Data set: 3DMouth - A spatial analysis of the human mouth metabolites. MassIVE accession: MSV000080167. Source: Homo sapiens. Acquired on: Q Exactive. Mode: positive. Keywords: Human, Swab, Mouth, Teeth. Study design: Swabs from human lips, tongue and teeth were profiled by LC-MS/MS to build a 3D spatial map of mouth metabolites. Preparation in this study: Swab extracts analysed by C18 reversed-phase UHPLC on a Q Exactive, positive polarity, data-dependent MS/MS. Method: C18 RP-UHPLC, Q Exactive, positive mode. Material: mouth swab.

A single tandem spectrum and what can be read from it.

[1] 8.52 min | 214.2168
strong (>30%): 214.2165 [C13H28NO+ precursor]
medium (5-30%): 88.0770 [C4H10NO+ loss of C9H18] 99.0807 [C6H11O+ loss of C7H17N] 116.1435 [C7H18N+ loss of C6H10O] 128.1449 [C8H18N+ loss of C5H10O] 130.1242 [C7H16NO+ loss of C6H12] 157.0279
weak (<5%): 83.0867 [C6H11+ loss of C7H17NO] 85.1025 [C6H13+ loss of C7H15NO] 89.0801 95.0868 [C7H11+ loss of C6H17NO] 129.0560 149.9419 151.9414 175.0985 198.2235

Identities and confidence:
1 (214.2168): C13H28NO+; most likely C13H27NO as [M+H]+. No structure assigned.
